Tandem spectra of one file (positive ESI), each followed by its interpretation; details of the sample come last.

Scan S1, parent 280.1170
m/z: 70.065; Int: 339 C4H8N+ | m/z: 72.081; Int: 266 C4H10N+ | m/z: 84.044; Int: 272 C4H6NO+ | m/z: 84.081; Int: 1000 C5H10N+ | m/z: 86.096; Int: 434 C5H12N+ | m/z: 104.053; Int: 354
m/z: 120.081; Int: 653 C8H10N+ | m/z: 123.079; Int: 360 | m/z: 130.065; Int: 233 C9H8N+ | m/z: 131.057; Int: 231 | m/z: 132.081; Int: 278 C9H10N+ | m/z: 133.032; Int: 319
m/z: 150.058; Int: 438 | m/z: 157.133; Int: 202 | m/z: 176.070; Int: 262 C10H10NO2+ | m/z: 234.112; Int: 896 C13H16NO3+ (loss of CH2O2) | m/z: 262.107; Int: 562 C14H16NO4+ (loss of H2O) | m/z: 280.117; Int: 490 C14H18NO5+ (precursor)
Call: Ion formula C14H18NO5+; adduct and structure open. May be an in-source fragment. Confidence 0.99. Retention 34 s.

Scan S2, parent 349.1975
m/z: 70.065; Int: 183 C4H8N+ | m/z: 72.081; Int: 393 C4H10N+ | m/z: 84.044; Int: 101 C4H6NO+ | m/z: 84.081; Int: 271 C5H10N+ | m/z: 86.097; Int: 443 C5H12N+ | m/z: 116.071; Int: 111 C5H10NO2+
m/z: 118.086; Int: 94 C5H12NO2+ | m/z: 130.086; Int: 86 C6H12NO2+ | m/z: 150.091; Int: 497 C9H12NO+ | m/z: 152.107; Int: 123 C9H14NO+ | m/z: 168.102; Int: 106 C9H14NO2+ | m/z: 173.128; Int: 194 C8H17N2O2+
m/z: 186.112; Int: 352 C9H16NO3+ | m/z: 201.123; Int: 112 C9H17N2O3+ | m/z: 249.160; Int: 97 C14H21N2O2+ | m/z: 295.164; Int: 1000 C15H23N2O4+ (loss of 3 H2O) | m/z: 296.168; Int: 196 | m/z: 331.186; Int: 83 C15H27N2O6+ (loss of H2O)
Call: Ion C15H29N2O7+, likely [M+H]+ of C15H28N2O7; structure open. Class: Carboxylic acids and derivatives. Confidence 0.93. Retention 34 s.

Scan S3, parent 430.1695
m/z: 70.065; Int: 167 C4H8N+ | m/z: 72.081; Int: 92 C4H10N+ | m/z: 73.029; Int: 173 C3H5O2+ | m/z: 84.081; Int: 186 C5H10N+ | m/z: 86.096; Int: 79 C5H12N+ | m/z: 116.070; Int: 155 C5H10NO2+
m/z: 120.081; Int: 171 C8H10N+ | m/z: 129.102; Int: 59 | m/z: 130.086; Int: 64 C6H12NO2+ | m/z: 132.081; Int: 89 C9H10N+ | m/z: 166.086; Int: 87 C9H12NO2+ | m/z: 234.113; Int: 306 C13H16NO3+
m/z: 242.100; Int: 62 | m/z: 244.097; Int: 70 | m/z: 262.107; Int: 227 C14H16NO4+ | m/z: 280.117; Int: 1000 C14H18NO5+ | m/z: 281.121; Int: 166 | m/z: 412.159; Int: 95 C19H26NO9+ (loss of H2O)
Call: Ion C19H28NO10+, likely [M+H]+ of C19H27NO10; structure open. Confidence 0.97. Retention 35 s.

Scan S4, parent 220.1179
m/z: 69.070; Int: 35 C5H9+ | m/z: 72.045; Int: 85 C3H6NO+ | m/z: 85.065; Int: 73 C5H9O+ | m/z: 86.096; Int: 36 C5H12N+ | m/z: 90.055; Int: 1000 C3H8NO2+ | m/z: 91.058; Int: 30
m/z: 95.049; Int: 36 C6H7O+ | m/z: 98.024; Int: 95 C4H4NO2+ | m/z: 103.075; Int: 77 C5H11O2+ | m/z: 116.034; Int: 154 C4H6NO3+ | m/z: 124.076; Int: 114 C7H10NO+ (loss of C2H8O4) | m/z: 142.086; Int: 64 C7H12NO2+ (loss of C2H6O3)
m/z: 166.086; Int: 28 C9H12NO2+ (loss of 3 H2O) | m/z: 174.112; Int: 29 C8H16NO3+ (loss of CH2O2) | m/z: 184.097; Int: 220 C9H14NO3+ (loss of 2 H2O) | m/z: 202.107; Int: 303 C9H16NO4+ (loss of H2O) | m/z: 203.110; Int: 37 | m/z: 220.118; Int: 337 C9H18NO5+ (precursor)
Call: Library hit: pantothenic acid; C9H17NO5; [M+H]+; CC(C)(CO)C(O)C(=O)NCCC(=O)O. Retention 35 s.

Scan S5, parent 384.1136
m/z: 70.065; Int: 41 | m/z: 72.081; Int: 15 | m/z: 84.045; Int: 13 | m/z: 84.081; Int: 78 | m/z: 86.096; Int: 19 | m/z: 110.071; Int: 21
m/z: 116.071; Int: 27 | m/z: 122.071; Int: 39 | m/z: 130.086; Int: 29 | m/z: 136.062; Int: 63 C5H6N5+ protonated adenine | m/z: 162.077; Int: 80 C7H8N5+ | m/z: 188.056; Int: 33
m/z: 192.051; Int: 49 | m/z: 206.067; Int: 53 C8H8N5O2+ | m/z: 234.062; Int: 83 | m/z: 252.072; Int: 1000 C9H10N5O4+ | m/z: 253.075; Int: 113 | m/z: 384.114; Int: 133 C14H18N5O8+ (precursor)
Call: [M+H]+, C14H17N5O8, O=C(O)CC(Nc1ncnc2c1ncn2C1OC(CO)C(O)C1O)C(=O)O, S-N6-succinyladenosine [level 2] A positional isomer or stereoisomer could give the same spectrum. Retention 38 s.

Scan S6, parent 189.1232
m/z: 75.056; Int: 18 | m/z: 84.045; Int: 12 | m/z: 86.096; Int: 1000 C5H12N+ | m/z: 87.100; Int: 58 | m/z: 100.076; Int: 39 | m/z: 116.049; Int: 23
m/z: 132.102; Int: 679 C6H14NO2+ (loss of C2H3NO) | m/z: 133.105; Int: 49 | m/z: 143.118; Int: 463 C7H15N2O+ (loss of CH2O2) | m/z: 144.044; Int: 53 | m/z: 144.121; Int: 42 | m/z: 146.060; Int: 10
m/z: 171.113; Int: 12 | m/z: 189.123; Int: 34 C8H17N2O3+ (precursor)
Call: Ion C8H17N2O3+, likely [M+H]+ of C8H16N2O3; structure open. Confidence 0.97. Retention 39 s.
Candidates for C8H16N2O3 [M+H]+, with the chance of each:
Gly-Ile, CCC(C)C(NC(=O)CN)C(=O)O 0.15
Gly-Leu, CC(C)CC(NC(=O)CN)C(=O)O 0.12
other 0.73

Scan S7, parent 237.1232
m/z: 70.065; Int: 105 C4H8N+ | m/z: 72.081; Int: 374 C4H10N+ | m/z: 84.081; Int: 191 C5H10N+ | m/z: 86.096; Int: 134 C5H12N+ | m/z: 107.049; Int: 169 C7H7O+ | m/z: 120.081; Int: 1000 C8H10N+
m/z: 146.096; Int: 267 C10H12N+ (loss of C2H5NO3) | m/z: 149.060; Int: 89 C9H9O2+ (loss of C3H8N2O) | m/z: 154.932; Int: 133 | m/z: 172.943; Int: 312 | m/z: 174.055; Int: 89 C10H8NO2+ (loss of C2H9NO) | m/z: 174.091; Int: 218 C11H12NO+ (loss of CH5NO2)
m/z: 190.953; Int: 192 | m/z: 192.102; Int: 303 C11H14NO2+ (loss of CH3NO) | m/z: 195.959; Int: 193 | m/z: 213.969; Int: 120 | m/z: 220.132; Int: 397 | m/z: 237.124; Int: 191 C12H17N2O3+ (precursor)
Call: Ion formula C12H17N2O3+; adduct and structure open. Confidence 0.94. Retention 41 s.

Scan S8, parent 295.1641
m/z: 70.065; Int: 32 C4H8N+ | m/z: 71.049; Int: 24 C4H7O+ | m/z: 72.081; Int: 45 C4H10N+ | m/z: 84.081; Int: 363 C5H10N+ | m/z: 85.065; Int: 25 C5H9O+ | m/z: 86.097; Int: 75 C5H12N+
m/z: 88.076; Int: 34 C4H10NO+ | m/z: 96.044; Int: 101 C5H6NO+ | m/z: 101.060; Int: 31 C5H9O2+ | m/z: 129.102; Int: 22 C6H13N2O+ | m/z: 130.086; Int: 337 C6H12NO2+ | m/z: 138.127; Int: 35 C9H16N+
m/z: 154.122; Int: 25 C9H16NO+ | m/z: 200.128; Int: 53 C10H18NO3+ (loss of C5H5NO) | m/z: 207.110; Int: 20 | m/z: 225.123; Int: 50 C11H17N2O3+ (loss of C4H6O) | m/z: 277.190; Int: 28 | m/z: 295.164; Int: 1000 C15H23N2O4+ (precursor)
Call: Ion formula C15H23N2O4+; adduct and structure open. Confidence 0.92. Retention 42 s.

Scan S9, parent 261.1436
m/z: 70.065; Int: 115 C4H8N+ | m/z: 71.049; Int: 150 C4H7O+ | m/z: 84.044; Int: 648 C4H6NO+ | m/z: 84.081; Int: 304 C5H10N+ | m/z: 86.096; Int: 1000 C5H12N+ | m/z: 101.071; Int: 112 C4H9N2O+
m/z: 102.055; Int: 180 C4H8NO2+ | m/z: 104.053; Int: 129 | m/z: 121.065; Int: 149 C8H9O+ | m/z: 129.066; Int: 133 C5H9N2O2+ | m/z: 132.102; Int: 880 C6H14NO2+ | m/z: 133.032; Int: 141
m/z: 143.118; Int: 139 C7H15N2O+ | m/z: 150.058; Int: 250 | m/z: 197.128; Int: 816 C10H17N2O2+ (loss of CH2O2 + H2O) | m/z: 216.123; Int: 210 C10H18NO4+ (loss of CH3NO) | m/z: 238.975; Int: 252 | m/z: 243.134; Int: 569 C11H19N2O4+ (loss of H2O)
Call: Ion C11H21N2O5+, likely [M+H]+ of C11H20N2O5; structure open. Confidence 0.96. Retention 42 s.
Candidates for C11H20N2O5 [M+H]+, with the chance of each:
Glu-Leu, CC(C)CC(NC(=O)C(N)CCC(=O)O)C(=O)O 0.19
glutamylisoleucine, CCC(C)C(NC(=O)C(N)CCC(=O)O)C(=O)O 0.10
other 0.71

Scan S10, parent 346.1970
m/z: 60.045; Int: 68 C2H6NO+ | m/z: 70.065; Int: 187 C4H8N+ | m/z: 72.081; Int: 728 C4H10N+ | m/z: 84.081; Int: 333 C5H10N+ | m/z: 86.096; Int: 1000 C5H12N+ | m/z: 116.070; Int: 183 C5H10NO2+
m/z: 118.086; Int: 131 C5H12NO2+ | m/z: 129.102; Int: 95 C6H13N2O+ | m/z: 130.086; Int: 106 C6H12NO2+ | m/z: 150.091; Int: 123 C9H12NO+ | m/z: 185.165; Int: 685 C10H21N2O+ | m/z: 186.112; Int: 389 C9H16NO3+
m/z: 186.168; Int: 77 | m/z: 213.160; Int: 260 C11H21N2O2+ | m/z: 247.128; Int: 75 C10H19N2O5+ (loss of C5H9NO) | m/z: 293.149; Int: 221 C15H21N2O4+ (loss of 2 H2O + NH3) | m/z: 311.159; Int: 172 C15H23N2O5+ (loss of H2O + NH3) | m/z: 329.170; Int: 103 C15H25N2O6+ (loss of NH3)
Call: Ion C15H28N3O6+, likely [M+H]+ of C15H27N3O6; structure open. Confidence 0.99. Retention 44 s.
Candidates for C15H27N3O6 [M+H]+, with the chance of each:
Val-Leu-Asp, CC(C)CC(NC(=O)C(N)C(C)C)C(=O)NC(CC(=O)O)C(=O)O 0.07
Val-Ile-Asp, CCC(C)C(NC(=O)C(N)C(C)C)C(=O)NC(CC(=O)O)C(=O)O 0.04
other 0.89

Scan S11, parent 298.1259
m/z: 70.065; Int: 111 C4H8N+ | m/z: 84.081; Int: 365 C5H10N+ | m/z: 86.097; Int: 130 C5H12N+ | m/z: 116.070; Int: 97 C5H10NO2+ | m/z: 120.081; Int: 434 C8H10N+ | m/z: 126.055; Int: 123 C6H8NO2+
m/z: 130.086; Int: 170 C6H12NO2+ | m/z: 131.058; Int: 178 | m/z: 132.081; Int: 142 C9H10N+ | m/z: 151.039; Int: 194 C8H7O3+ | m/z: 166.086; Int: 106 C9H12NO2+ | m/z: 234.112; Int: 814 C13H16NO3+ (loss of CH2O2 + H2O)
m/z: 235.116; Int: 134 | m/z: 252.122; Int: 95 C13H18NO4+ (loss of CH2O2) | m/z: 262.107; Int: 413 C14H16NO4+ (loss of 2 H2O) | m/z: 263.110; Int: 92 | m/z: 280.117; Int: 1000 C14H18NO5+ (loss of H2O) | m/z: 281.121; Int: 183
Call: Ion C14H20NO6+, likely [M+H]+ of C14H19NO6; structure open. Confidence 0.93. Retention 44 s.
Candidates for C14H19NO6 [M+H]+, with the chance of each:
O=C(O)C(Cc1ccccc1)NCC1(O)OCC(O)C1O 0.24
O=C(O)C(Cc1ccccc1)NCC(=O)C(O)C(O)CO 0.19
other 0.57

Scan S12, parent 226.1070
m/z: 55.055; Int: 79 C4H7+ | m/z: 70.065; Int: 53 C4H8N+ | m/z: 82.065; Int: 77 C5H8N+ | m/z: 83.049; Int: 33 C5H7O+ | m/z: 84.081; Int: 47 C5H10N+ | m/z: 101.060; Int: 107 C5H9O2+
m/z: 116.071; Int: 20 C5H10NO2+ | m/z: 122.096; Int: 19 C8H12N+ | m/z: 126.055; Int: 230 C6H8NO2+ | m/z: 127.039; Int: 39 C6H7O3+ (loss of C5H9NO) | m/z: 161.107; Int: 43 | m/z: 166.086; Int: 26 C9H12NO2+ (loss of C2H4O2)
m/z: 179.118; Int: 59 | m/z: 180.065; Int: 39 C9H10NO3+ (loss of C2H6O) | m/z: 182.081; Int: 29 C9H12NO3+ (loss of C2H4O) | m/z: 207.113; Int: 61 | m/z: 208.097; Int: 72 C11H14NO3+ (loss of H2O) | m/z: 226.107; Int: 1000 C11H16NO4+ (precursor)
Call: Ion C11H16NO4+, likely [M+H]+ of C11H15NO4; structure open. Confidence 0.87. Retention 44 s.
Candidates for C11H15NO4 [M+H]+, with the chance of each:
5-(3-hydroxy-2-methyl-4-oxo-1-pyridinyl)pentanoic acid, Cc1c(O)c(=O)ccn1CCCCC(=O)O 0.17
Cc1cc(O)cc(=O)n1CCCCC(=O)O (in silico) 0.06
other 0.77

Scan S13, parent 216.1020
m/z: 70.065; Int: 101 C4H8N+ | m/z: 72.081; Int: 59 | m/z: 84.081; Int: 94 C5H10N+ | m/z: 86.096; Int: 50 | m/z: 93.070; Int: 39 | m/z: 96.044; Int: 284 C5H6NO+
m/z: 116.071; Int: 37 | m/z: 121.065; Int: 1000 C8H9O+ (loss of C5H5NO) | m/z: 122.068; Int: 90 | m/z: 129.102; Int: 39 | m/z: 130.086; Int: 55 | m/z: 138.091; Int: 35
m/z: 152.071; Int: 37 | m/z: 155.070; Int: 33 | m/z: 170.081; Int: 61 | m/z: 198.076; Int: 186 | m/z: 198.112; Int: 81 | m/z: 216.103; Int: 193 C13H14NO2+ (precursor)
Call: Ion formula C13H14NO2+; adduct and structure open. Confidence 1.00. Retention 45 s.

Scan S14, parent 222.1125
m/z: 58.066; Int: 301 C3H8N+ | m/z: 72.081; Int: 62 C4H10N+ | m/z: 84.081; Int: 114 C5H10N+ | m/z: 91.054; Int: 79 C7H7+ | m/z: 119.049; Int: 326 C8H7O+ | m/z: 120.081; Int: 123 C8H10N+
m/z: 130.065; Int: 137 C9H8N+ (loss of C3H8O3) | m/z: 135.044; Int: 87 C8H7O2+ (loss of C4H9NO) | m/z: 138.055; Int: 63 C7H8NO2+ (loss of C5H8O) | m/z: 158.096; Int: 188 C11H12N+ (loss of CH2O2 + H2O) | m/z: 163.039; Int: 117 C9H7O3+ (loss of C3H9N) | m/z: 176.071; Int: 175 C10H10NO2+ (loss of C2H6O)
m/z: 176.107; Int: 1000 C11H14NO+ (loss of CH2O2) | m/z: 177.111; Int: 124 | m/z: 178.122; Int: 259 C11H16NO+ (loss of CO2) | m/z: 179.013; Int: 66 | m/z: 206.117; Int: 263 | m/z: 222.112; Int: 734 C12H16NO3+ (precursor)
Call: Ion formula C12H16NO3+; adduct and structure open. Confidence 0.99. Retention 45 s.

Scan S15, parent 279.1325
m/z: 70.065; Int: 304 C4H8N+ | m/z: 72.081; Int: 104 C4H10N+ | m/z: 84.044; Int: 61 C4H6NO+ | m/z: 84.081; Int: 229 C5H10N+ | m/z: 86.097; Int: 113 C5H12N+ | m/z: 114.055; Int: 57 C5H8NO2+
m/z: 116.071; Int: 1000 C5H10NO2+ | m/z: 120.081; Int: 70 C8H10N+ | m/z: 124.087; Int: 97 | m/z: 130.087; Int: 73 | m/z: 136.076; Int: 936 C8H10NO+ | m/z: 137.079; Int: 86
m/z: 149.023; Int: 85 C8H5O3+ | m/z: 156.011; Int: 76 | m/z: 204.043; Int: 165 | m/z: 234.111; Int: 111 | m/z: 262.104; Int: 91 | m/z: 279.133; Int: 262 C14H19N2O4+ (precursor)
Call: Formula C14H18N2O4, ion [M+H]+. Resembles tyrosyl-proline (NC(Cc1ccc(O)cc1)C(=O)N1CCCC1C(=O)O) but not peak for peak; possibly an isomer. Retention 46 s.

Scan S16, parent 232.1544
m/z: 60.081; Int: 45 C3H10N+ | m/z: 69.070; Int: 49 C5H9+ | m/z: 72.081; Int: 28 | m/z: 74.060; Int: 13 | m/z: 84.081; Int: 20 | m/z: 85.028; Int: 361 C4H5O2+
m/z: 86.032; Int: 17 | m/z: 86.097; Int: 1000 C5H12N+ | m/z: 87.100; Int: 74 | m/z: 118.086; Int: 21 | m/z: 130.086; Int: 12 | m/z: 144.102; Int: 11
m/z: 173.081; Int: 69 C8H13O4+ (loss of C3H9N) | m/z: 185.165; Int: 12 | m/z: 187.144; Int: 18 | m/z: 196.096; Int: 10 | m/z: 214.107; Int: 18 | m/z: 232.154; Int: 152 C11H22NO4+ (precursor)
Call: Ion formula C11H22NO4+; adduct and structure open. Confidence 1.00. Retention 48 s.

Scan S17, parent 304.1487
m/z: 70.029; Int: 110 C3H4NO+ | m/z: 70.065; Int: 185 C4H8N+ | m/z: 72.081; Int: 199 C4H10N+ | m/z: 84.044; Int: 102 C4H6NO+ | m/z: 84.081; Int: 494 C5H10N+ | m/z: 86.096; Int: 1000 C5H12N+
m/z: 110.071; Int: 188 C5H8N3+ | m/z: 116.071; Int: 125 C5H10NO2+ | m/z: 127.050; Int: 226 C5H7N2O2+ | m/z: 130.086; Int: 91 C6H12NO2+ | m/z: 132.102; Int: 376 C6H14NO2+ | m/z: 143.118; Int: 147 C7H15N2O+
m/z: 145.061; Int: 179 C5H9N2O3+ | m/z: 172.071; Int: 109 C6H10N3O3+ | m/z: 173.056; Int: 165 C6H9N2O4+ | m/z: 189.124; Int: 158 C8H17N2O3+ | m/z: 240.135; Int: 247 C11H18N3O3+ (loss of CH2O2 + H2O) | m/z: 251.175; Int: 104
Call: Ion C12H22N3O6+, likely [M+H]+ of C12H21N3O6; structure open. Confidence 0.97. Retention 49 s.

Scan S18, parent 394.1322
m/z: 60.045; Int: 223 C2H6NO+ | m/z: 70.066; Int: 312 C4H8N+ | m/z: 84.081; Int: 361 C5H10N+ | m/z: 85.028; Int: 208 C4H5O2+ | m/z: 136.039; Int: 246 C7H6NO2+ | m/z: 150.055; Int: 437 C8H8NO2+
m/z: 151.039; Int: 376 C8H7O3+ | m/z: 178.050; Int: 990 C9H8NO3+ | m/z: 179.034; Int: 1000 C9H7O4+ | m/z: 182.044; Int: 673 C8H8NO4+ | m/z: 196.060; Int: 879 C9H10NO4+ | m/z: 220.060; Int: 205
m/z: 238.071; Int: 598 | m/z: 256.081; Int: 219 C11H14NO6+ | m/z: 298.091; Int: 354 C13H16NO7+ (loss of C2H8O4) | m/z: 316.103; Int: 664 C13H18NO8+ (loss of C2H6O3) | m/z: 358.113; Int: 387 C15H20NO9+ (loss of 2 H2O) | m/z: 376.123; Int: 271 C15H22NO10+ (loss of H2O)
Call: Ion C15H24NO11+, likely [M+H]+ of C15H23NO11; structure open. Confidence 0.99. Retention 50 s.
Candidates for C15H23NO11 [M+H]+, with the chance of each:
CC(=O)NC1C(O)CC(O)(C(=O)O)OC1C(OC(C)=O)C(O)COC(C)=O 0.24
CC(=O)NC1C(O)CC(O)(C(=O)O)OC1C(O)C(COC(C)=O)OC(C)=O 0.07
CC(=O)NC(C(O)CC(=O)C(=O)O)C(O)C(OC(C)=O)C(O)COC(C)=O 0.04
other 0.65

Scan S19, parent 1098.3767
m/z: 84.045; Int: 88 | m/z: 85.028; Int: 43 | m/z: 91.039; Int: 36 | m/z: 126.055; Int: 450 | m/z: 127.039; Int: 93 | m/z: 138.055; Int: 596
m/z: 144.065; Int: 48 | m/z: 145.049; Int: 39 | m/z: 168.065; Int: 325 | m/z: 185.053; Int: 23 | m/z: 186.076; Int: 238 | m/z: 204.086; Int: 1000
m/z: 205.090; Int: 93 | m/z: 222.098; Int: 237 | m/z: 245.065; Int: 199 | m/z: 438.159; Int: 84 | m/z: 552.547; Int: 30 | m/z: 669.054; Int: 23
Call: No annotation. Retention 54 s.

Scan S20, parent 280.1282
m/z: 70.066; Int: 345 C4H8N+ | m/z: 72.081; Int: 375 C4H10N+ | m/z: 84.044; Int: 164 C4H6NO+ | m/z: 84.081; Int: 615 C5H10N+ | m/z: 86.096; Int: 503 C5H12N+ | m/z: 87.055; Int: 234 C3H7N2O+
m/z: 116.070; Int: 246 C5H10NO2+ | m/z: 120.081; Int: 1000 C8H10N+ | m/z: 124.087; Int: 317 C6H10N3+ | m/z: 130.086; Int: 167 C6H12NO2+ | m/z: 136.062; Int: 203 | m/z: 149.023; Int: 378 C8H5O3+
m/z: 162.041; Int: 169 | m/z: 175.086; Int: 212 C10H11N2O+ | m/z: 177.102; Int: 597 C10H13N2O+ | m/z: 200.071; Int: 464 C12H10NO2+ (loss of CH8N2O2) | m/z: 204.044; Int: 458 | m/z: 246.076; Int: 208
Call: Ion C13H18N3O4+, likely [M+H]+ of C13H17N3O4; structure open. Confidence 0.96. Retention 55 s.
Candidates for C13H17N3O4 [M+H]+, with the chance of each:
asparaginyl-phenylalanine, NC(=O)CC(N)C(=O)NC(Cc1ccccc1)C(=O)O 0.12
Gly-Phe-Gly, NCC(=O)NC(Cc1ccccc1)C(=O)NCC(=O)O 0.05
other 0.83

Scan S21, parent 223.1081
m/z: 58.066; Int: 153 C3H8N+ | m/z: 79.054; Int: 49 C6H7+ | m/z: 84.081; Int: 58 C5H10N+ | m/z: 91.054; Int: 52 C7H7+ benzyl/tropylium | m/z: 93.070; Int: 130 C7H9+ | m/z: 119.049; Int: 113 C8H7O+
m/z: 120.081; Int: 1000 C8H10N+ phenylalanine immonium | m/z: 121.065; Int: 82 C8H9O+ | m/z: 121.084; Int: 103 | m/z: 155.975; Int: 69 | m/z: 165.055; Int: 199 C9H9O3+ (loss of C2H6N2) | m/z: 166.086; Int: 650 C9H12NO2+ (loss of C2H3NO)
m/z: 167.090; Int: 70 | m/z: 177.102; Int: 226 C10H13N2O+ (loss of CH2O2) | m/z: 177.956; Int: 59 | m/z: 178.122; Int: 92 | m/z: 200.972; Int: 73 | m/z: 223.108; Int: 61 C11H15N2O3+ (precursor)
Call: Glycyl-L-phenylalanine, C11H14N2O3, [M+H]+, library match (level 2). SMILES NCC(=O)NC(Cc1ccccc1)C(=O)O. Retention 55 s.

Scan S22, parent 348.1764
m/z: 60.045; Int: 247 C2H6NO+ | m/z: 70.065; Int: 391 C4H8N+ | m/z: 72.081; Int: 404 C4H10N+ | m/z: 74.060; Int: 249 C3H8NO+ | m/z: 84.045; Int: 224 C4H6NO+ | m/z: 84.081; Int: 670 C5H10N+
m/z: 86.097; Int: 1000 C5H12N+ | m/z: 116.071; Int: 178 C5H10NO2+ | m/z: 126.055; Int: 171 C6H8NO2+ | m/z: 129.102; Int: 109 C6H13N2O+ | m/z: 130.050; Int: 109 C5H8NO3+ | m/z: 130.086; Int: 184 C6H12NO2+
m/z: 132.102; Int: 285 C6H14NO2+ | m/z: 171.076; Int: 222 C7H11N2O3+ | m/z: 173.129; Int: 167 C8H17N2O2+ | m/z: 189.087; Int: 339 C7H13N2O4+ | m/z: 201.123; Int: 490 C9H17N2O3+ | m/z: 217.081; Int: 314 C8H13N2O5+
Call: Ion C14H26N3O7+, likely [M+H]+ of C14H25N3O7; structure open. Confidence 0.98. Retention 56 s.

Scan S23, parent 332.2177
m/z: 70.065; Int: 137 C4H8N+ | m/z: 72.081; Int: 464 C4H10N+ | m/z: 84.045; Int: 85 C4H6NO+ | m/z: 84.081; Int: 202 C5H10N+ | m/z: 86.096; Int: 1000 C5H12N+ | m/z: 87.100; Int: 68
m/z: 116.070; Int: 71 C5H10NO2+ | m/z: 128.070; Int: 135 C6H10NO2+ | m/z: 132.102; Int: 75 C6H14NO2+ | m/z: 149.060; Int: 324 C9H9O2+ | m/z: 185.165; Int: 339 C10H21N2O+ | m/z: 199.180; Int: 75 C11H23N2O+
m/z: 202.086; Int: 151 | m/z: 203.139; Int: 102 C9H19N2O3+ | m/z: 213.160; Int: 181 C11H21N2O2+ | m/z: 230.104; Int: 67 | m/z: 245.092; Int: 95 | m/z: 246.099; Int: 70
Call: Ion C15H30N3O5+, likely [M+H]+ of C15H29N3O5; structure open. Confidence 0.95. Retention 58 s.

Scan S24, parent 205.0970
m/z: 118.065; Int: 74 C8H8N+ (loss of C3H5NO2) | m/z: 132.081; Int: 45 C9H10N+ (loss of C2H3NO2) | m/z: 144.081; Int: 116 C10H10N+ (loss of CH3NO2) | m/z: 145.084; Int: 14 | m/z: 146.060; Int: 742 C9H8NO+ (loss of C2H5NO) | m/z: 147.063; Int: 80
m/z: 159.092; Int: 79 C10H11N2+ (loss of CH2O2) | m/z: 170.060; Int: 42 C11H8NO+ (loss of H2O + NH3) | m/z: 188.070; Int: 1000 C11H10NO2+ (loss of NH3) | m/z: 189.074; Int: 134 | m/z: 205.097; Int: 12 C11H13N2O2+ (precursor)
Call: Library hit: Tryptophan; C11H12N2O2; [M+H]+; NC(Cc1c[nH]c2ccccc12)C(=O)O. Could also be O=C(O)CNCc1c[nH]c2ccccc12. Retention 58 s.

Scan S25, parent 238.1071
m/z: 55.055; Int: 39 | m/z: 72.081; Int: 64 C4H10N+ | m/z: 84.081; Int: 31 | m/z: 101.060; Int: 68 C5H9O2+ | m/z: 120.081; Int: 62 C8H10N+ | m/z: 132.081; Int: 432 C9H10N+
m/z: 133.084; Int: 52 | m/z: 135.080; Int: 41 C9H11O+ | m/z: 137.107; Int: 114 | m/z: 149.060; Int: 59 C9H9O2+ (loss of C3H7NO2) | m/z: 149.071; Int: 33 | m/z: 166.086; Int: 77 C9H12NO2+ (loss of C3H4O2)
m/z: 178.086; Int: 33 | m/z: 192.066; Int: 74 C10H10NO3+ (loss of C2H6O) | m/z: 192.102; Int: 1000 C11H14NO2+ (loss of CH2O2) | m/z: 193.105; Int: 134 | m/z: 220.133; Int: 106 | m/z: 238.107; Int: 63 C12H16NO4+ (precursor)
Call: Ion C12H16NO4+, likely [M+H]+ of C12H15NO4; structure open. Class: Carboxylic acids and derivatives. Confidence 0.94. Retention 59 s.
Candidates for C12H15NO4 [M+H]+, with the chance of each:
2-(2-carboxyethylamino)-3-phenylpropanoic acid, O=C(O)CCNC(Cc1ccccc1)C(=O)O (in silico) 0.20
2-(2-phenylethylamino)butanedioic acid, O=C(O)CC(NCCc1ccccc1)C(=O)O 0.03
other 0.77

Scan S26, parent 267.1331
m/z: 56.050; Int: 72 C3H6N+ | m/z: 58.066; Int: 50 C3H8N+ | m/z: 70.065; Int: 83 C4H8N+ | m/z: 72.081; Int: 213 C4H10N+ | m/z: 74.060; Int: 1000 C3H8NO+ | m/z: 84.044; Int: 47 C4H6NO+
m/z: 84.081; Int: 108 C5H10N+ | m/z: 86.096; Int: 85 C5H12N+ | m/z: 120.081; Int: 340 C8H10N+ phenylalanine immonium | m/z: 136.062; Int: 61 | m/z: 137.060; Int: 92 C8H9O2+ | m/z: 166.086; Int: 534 C9H12NO2+
m/z: 167.081; Int: 59 | m/z: 179.070; Int: 47 C10H11O3+ (loss of C3H8N2O) | m/z: 221.128; Int: 118 C12H17N2O2+ (loss of CH2O2) | m/z: 249.123; Int: 49 C13H17N2O3+ (loss of H2O) | m/z: 250.144; Int: 197 | m/z: 267.133; Int: 395 C13H19N2O4+ (precursor)
Call: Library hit: H-Thr-Phe-OH; C13H18N2O4; [M+H]+; CC(O)C(N)C(=O)NC(Cc1ccccc1)C(=O)O. Retention 61 s.

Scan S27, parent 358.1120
m/z: 70.065; Int: 606 C4H8N+ | m/z: 72.081; Int: 153 C4H10N+ | m/z: 84.044; Int: 130 C4H6NO+ | m/z: 84.081; Int: 510 C5H10N+ | m/z: 86.096; Int: 471 C5H12N+ | m/z: 116.070; Int: 239 C5H10NO2+
m/z: 129.102; Int: 203 | m/z: 150.055; Int: 247 C8H8NO2+ | m/z: 151.039; Int: 458 C8H7O3+ | m/z: 167.082; Int: 150 | m/z: 178.050; Int: 319 C9H8NO3+ | m/z: 179.034; Int: 1000 C9H7O4+
m/z: 182.044; Int: 236 C8H8NO4+ | m/z: 196.060; Int: 251 C9H10NO4+ | m/z: 238.071; Int: 153 C11H12NO5+ | m/z: 245.113; Int: 375 | m/z: 282.123; Int: 274 | m/z: 300.133; Int: 558
Call: Ion formula C15H20NO9+; adduct and structure open. Confidence 0.98. Retention 67 s.

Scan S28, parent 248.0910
m/z: 70.065; Int: 52 C4H8N+ | m/z: 72.081; Int: 125 | m/z: 84.081; Int: 106 C5H10N+ | m/z: 86.097; Int: 56 | m/z: 118.086; Int: 52 | m/z: 119.049; Int: 102 C8H7O+
m/z: 120.081; Int: 84 C8H10N+ | m/z: 123.044; Int: 203 C7H7O2+ | m/z: 124.087; Int: 56 | m/z: 147.044; Int: 110 C9H7O2+ | m/z: 158.096; Int: 49 C11H12N+ (loss of C2H2O4) | m/z: 165.054; Int: 171 C9H9O3+ (loss of C4H5NO)
m/z: 200.070; Int: 42 C12H10NO2+ (loss of CH4O2) | m/z: 202.086; Int: 1000 C12H12NO2+ (loss of CH2O2) | m/z: 203.090; Int: 150 | m/z: 214.086; Int: 41 | m/z: 231.113; Int: 39 | m/z: 232.096; Int: 98
Call: Ion C13H14NO4+, likely [M+H]+ of C13H13NO4; structure open. Confidence 0.83. Retention 71 s.
Candidates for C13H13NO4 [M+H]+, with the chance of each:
2-(but-2-ynoylamino)-3-(4-hydroxyphenyl)propanoic acid, CC#CC(=O)NC(Cc1ccc(O)cc1)C(=O)O 0.40
other 0.60

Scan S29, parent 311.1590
m/z: 70.065; Int: 172 C4H8N+ | m/z: 84.081; Int: 392 C5H10N+ | m/z: 86.096; Int: 299 C5H12N+ | m/z: 116.071; Int: 178 C5H10NO2+ | m/z: 120.081; Int: 71 C8H10N+ | m/z: 130.086; Int: 198 C6H12NO2+
m/z: 136.076; Int: 207 C8H10NO+ | m/z: 140.070; Int: 181 C7H10NO2+ | m/z: 141.102; Int: 314 C7H13N2O+ | m/z: 165.055; Int: 160 C9H9O3+ | m/z: 169.097; Int: 197 C8H13N2O2+ | m/z: 180.029; Int: 158 C8H6NO4+
m/z: 182.081; Int: 96 C9H12NO3+ | m/z: 195.064; Int: 91 C10H11O4+ | m/z: 248.128; Int: 75 C14H18NO3+ (loss of CH5NO2) | m/z: 269.150; Int: 78 C13H21N2O4+ (loss of C2H2O) | m/z: 294.132; Int: 90 | m/z: 311.159; Int: 1000 C15H23N2O5+ (precursor)
Call: Tentative composition C15H23N2O5+. Confidence 0.70. Retention 73 s.
Candidates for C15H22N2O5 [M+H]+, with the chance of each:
NCCCCC(NC(Cc1ccc(O)cc1)C(=O)O)C(=O)O 0.25
other 0.75

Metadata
Sample origin: Mus musculus
Instrument: Q Exactive
Strain: C57BL/6N
Method: C18 UHPLC, Q Exactive, positive mode
Material: feces
Data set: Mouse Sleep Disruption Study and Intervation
